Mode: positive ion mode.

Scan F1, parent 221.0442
203.034 999 C11H7O4+
221.044 794 C11H9O5+ (precursor)
175.039 602 C10H7O3+
204.037 75
176.043 45
159.044 14
134.995 12
130.966 12
161.096 10
205.159 10
Annotation: The ion is C11H9O5+. (p = 1.00). Retention time: 5.2 min.

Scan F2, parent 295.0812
157.049 999 C7H9O4+
115.039 227 C5H7O3+
129.018 210 C5H5O4+
123.044 174 C7H7O2+
295.082 113 C14H15O7+ (precursor)
158.053 56
151.039 51 C8H7O3+
149.023 51 C8H5O3+
207.065 43 C11H11O4+
277.070 37
161.060 36
133.050 34
185.044 30
189.054 28
80.110 27
162.089 27
80.102 24
63.082 21
Annotation: Tentative composition C14H15O7+. (p = 0.89). Retention time: 5.2 min.

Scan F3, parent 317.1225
194.057 999
197.081 474 C10H13O4+
209.080 458 C11H13O4+
167.070 325 C9H11O3+
263.091 247 C14H15O5+
185.081 226 C9H13O4+
178.062 201
182.057 174
81.034 150 C5H5O+
221.080 133 C12H13O4+
181.085 122 C10H13O3+
235.096 110 C13H15O4+
195.063 110
192.078 110
170.057 95
220.073 93
153.055 85 C8H9O3+
219.101 77 C13H15O3+
Annotation: Ion C14H21O8+, likely [M+H]+ of C14H20O8; structure open. (p = 0.97). Retention time: 5.3 min.

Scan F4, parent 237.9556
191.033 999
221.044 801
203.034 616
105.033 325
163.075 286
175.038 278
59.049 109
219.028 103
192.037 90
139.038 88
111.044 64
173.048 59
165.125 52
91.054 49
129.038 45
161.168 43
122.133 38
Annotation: Unassigned. Retention time: 5.4 min.

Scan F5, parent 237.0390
191.034 999 C10H7O4+
219.028 232 C11H7O5+
237.039 176 C11H9O6+ (precursor)
139.039 71 C7H7O3+
192.037 71
89.059 56
176.986 54
136.028 26
221.044 23
95.085 18
57.070 18
111.044 16
147.044 16
220.033 15
151.039 14
160.975 13
203.033 13
154.967 12
Annotation: Ion C11H9O6+, likely [M+H]+ of C11H8O6; structure open. (p = 0.97). Retention time: 5.5 min.
Structure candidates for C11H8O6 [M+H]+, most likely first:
O=C(O)Cc1coc2cc(O)cc(O)c2c1=O (in silico), p=0.06
O=C(O)Cc1c(O)c(O)cc2ccc(=O)oc12 (in silico), p=0.06
not listed, p=0.88

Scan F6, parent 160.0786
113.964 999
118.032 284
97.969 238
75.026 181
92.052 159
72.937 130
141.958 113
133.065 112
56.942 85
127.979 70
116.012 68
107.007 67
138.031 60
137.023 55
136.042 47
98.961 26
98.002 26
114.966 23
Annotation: Unknown. Retention time: 5.5 min.

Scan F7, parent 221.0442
203.033 999 C11H7O4+
221.044 774 C11H9O5+ (precursor)
175.039 555 C10H7O3+
204.037 94
176.042 39
139.038 29
161.096 15
176.986 13
191.033 13
159.044 12
140.042 12
147.044 12
88.075 11
134.995 10
103.054 10
Annotation: The ion is C11H9O5+. (p = 1.00). Retention time: 5.5 min.

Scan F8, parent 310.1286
123.044 999 C7H7O2+
257.080 235 C15H13O4+
147.044 207 C9H7O2+
165.054 190 C9H9O3+
239.069 67 C15H11O3+
209.962 41
124.047 37
211.076 25
139.039 24
258.084 14
88.075 10
Annotation: Ion C15H20NO6+, likely [M+NH4]+ of C15H16O6; structure open. (p = 0.97). Retention time: 5.5 min.

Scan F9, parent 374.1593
222.112 999 C12H16NO3+
150.091 384 C9H12NO+
204.102 351 C12H14NO2+
123.044 160 C7H7O2+
175.075 111 C11H11O2+
234.112 103 C13H16NO3+
223.116 78
356.148 71 C20H22NO5+
339.122 69 C20H19O5+
217.085 64 C13H13O3+
205.086 55 C12H13O3+
177.091 54 C11H13O2+
199.076 43 C13H11O2+
374.159 42 C20H24NO6+ (precursor)
285.075 37
163.039 32
321.111 31
357.131 30
Annotation: Ion C20H24NO6+, likely [M+H]+ of C20H23NO6; structure open. (p = 0.98). Retention time: 5.6 min.
Structure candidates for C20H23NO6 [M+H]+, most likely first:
Oc1ccc(C2Oc3cc(O)c(C4CCCCN4)c(O)c3CC2O)cc1O (in silico), p=0.08
Oc1ccc(C2Oc3c(c(O)cc(O)c3C3CCCCN3)CC2O)cc1O (in silico), p=0.04
not listed, p=0.88

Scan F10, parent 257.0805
257.080 999 C15H13O4+ (precursor)
239.070 842 C15H11O3+
147.044 566 C9H7O2+
211.075 529 C14H11O2+
221.060 130 C15H9O2+
163.038 85 C9H7O3+
240.074 82
123.044 79 C7H7O2+
148.051 70
212.078 48
229.086 30
139.039 28
163.074 26
183.080 25
209.961 19
165.070 18
210.968 18
193.064 16
Annotation: The ion is C15H13O4+. (p = 1.00) Co-elutes with F8, which gives this ion as a fragment: possibly formed in the source. Retention time: 5.6 min.

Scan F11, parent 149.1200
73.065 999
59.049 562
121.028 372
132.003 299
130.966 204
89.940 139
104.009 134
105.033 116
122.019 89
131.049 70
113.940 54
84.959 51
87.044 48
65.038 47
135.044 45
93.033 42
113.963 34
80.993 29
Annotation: Not annotated. Retention time: 5.8 min.

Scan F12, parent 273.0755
181.064 999 C13H9O+
199.075 845 C13H11O2+
209.961 749
227.069 415 C14H11O3+
232.977 387
209.059 335 C14H9O2+
153.070 249 C12H9+
213.091 244
241.085 140
229.049 104 C13H9O4+
245.081 92 C14H13O4+
227.970 77
137.059 72 C8H9O2+
193.241 69
223.977 66
142.154 66
200.079 63
149.059 62 C9H9O2+
Annotation: Ion C15H13O5+, likely [M+H]+ of C15H12O5; structure open. (p = 0.95). Retention time: 5.9 min.

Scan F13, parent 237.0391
191.034 999 C10H7O4+
219.028 213 C11H7O5+
237.039 192 C11H9O6+ (precursor)
192.037 65
89.059 11
220.031 10
Annotation: Ion C11H9O6+, likely [M+H]+ of C11H8O6; structure open. (p = 0.98). Retention time: 6.0 min.
Structure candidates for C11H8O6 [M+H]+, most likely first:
O=C(O)Cc1coc2cc(O)cc(O)c2c1=O (in silico), p=0.06
O=C(O)Cc1c(O)c(O)cc2ccc(=O)oc12 (in silico), p=0.06
not listed, p=0.88

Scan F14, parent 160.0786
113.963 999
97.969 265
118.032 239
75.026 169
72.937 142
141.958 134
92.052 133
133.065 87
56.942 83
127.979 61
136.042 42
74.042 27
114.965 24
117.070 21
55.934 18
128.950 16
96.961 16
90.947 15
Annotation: Not annotated. Retention time: 6.1 min.

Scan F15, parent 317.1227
194.057 999
209.081 592 C11H13O4+
185.081 504 C9H13O4+
163.039 478 C9H7O3+
197.081 444 C10H13O4+
167.070 372 C9H11O3+
135.044 136 C8H7O2+
69.033 133 C4H5O+
153.055 133 C8H9O3+
263.091 128 C14H15O5+
170.058 127
221.081 116 C12H13O4+
178.063 98
235.097 91 C13H15O4+
81.033 88 C5H5O+
182.057 85
97.028 81 C5H5O2+
195.064 80 C10H11O4+
Annotation: Ion C14H21O8+, likely [M+H]+ of C14H20O8; structure open. (p = 0.91). Retention time: 6.1 min.

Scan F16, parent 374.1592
222.112 999 C12H16NO3+
150.091 331 C9H12NO+
204.102 312 C12H14NO2+
123.044 123 C7H7O2+
175.075 107 C11H11O2+
234.112 88 C13H16NO3+
223.115 75
356.148 56 C20H22NO5+
217.086 54 C13H13O3+
339.122 51 C20H19O5+
177.091 43 C11H13O2+
205.086 35
199.075 34
374.159 32 C20H24NO6+ (precursor)
321.111 28
205.105 26
163.039 25
285.075 22
Annotation: Ion C20H24NO6+, likely [M+H]+ of C20H23NO6; structure open. (p = 0.98). Retention time: 6.1 min.
Structure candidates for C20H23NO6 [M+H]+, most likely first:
Oc1ccc(C2Oc3cc(O)c(C4CCCCN4)c(O)c3CC2O)cc1O (in silico), p=0.08
Oc1ccc(C2Oc3c(c(O)cc(O)c3C3CCCCN3)CC2O)cc1O (in silico), p=0.04
not listed, p=0.88

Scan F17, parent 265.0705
191.034 999 C10H7O4+
247.060 711 C13H11O5+
205.050 472 C11H9O4+
177.091 384 C11H13O2+
155.034 222 C7H7O4+
123.044 178 C7H7O2+
135.044 160 C8H7O2+
113.023 122 C5H5O3+
229.050 58 C13H9O4+
127.039 49 C6H7O3+
219.064 41 C12H11O4+
248.062 41
265.071 40 C13H13O6+ (precursor)
192.037 38
176.046 36
169.022 34
206.053 33
147.044 31
Annotation: Ion C13H13O6+, likely [M+H]+ of C13H12O6; structure open. (p = 0.95). Retention time: 6.2 min.

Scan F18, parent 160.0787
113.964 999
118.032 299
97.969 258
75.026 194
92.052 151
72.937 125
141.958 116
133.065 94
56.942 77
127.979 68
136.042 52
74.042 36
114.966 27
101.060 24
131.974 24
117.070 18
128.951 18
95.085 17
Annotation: No annotation. Retention time: 6.2 min.

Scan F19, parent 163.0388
135.044 999 C8H7O2+
163.039 598 C9H7O3+ (precursor)
84.960 243
105.033 242 C7H5O+
145.065 151
121.065 133
89.060 118
57.070 84
101.964 53
55.054 52
136.047 51
131.049 46
117.069 38
99.969 35
73.028 32
83.085 21
100.957 18
119.975 17
Annotation: The ion is C9H7O3+. (p = 1.00). Retention time: 6.3 min.

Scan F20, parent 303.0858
259.060 999 C14H11O5+
137.060 484 C8H9O2+
123.044 292 C7H7O2+
140.034 239
153.055 192 C8H9O3+
69.070 120 C5H9+
163.039 112 C9H7O3+
105.034 88 C7H5O+
286.219 87
260.063 83
111.117 52
249.113 38
257.081 34
177.055 30
141.038 28
181.050 26
221.117 26
107.050 25
Annotation: Ion C16H15O6+, likely [M+H]+ of C16H14O6; structure open. (p = 0.94). Retention time: 6.3 min.

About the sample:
The study covers: Bacteria, Fungi
Mass spectrometer: Q Exactive Plus
Material: wood shavings extract
Extract: 50% methanol soak
Method: reverse phase LC-MS/MS, Q Exactive Plus
Study: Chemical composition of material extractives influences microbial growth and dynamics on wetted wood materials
Tags: metabolomics, built environment, wood
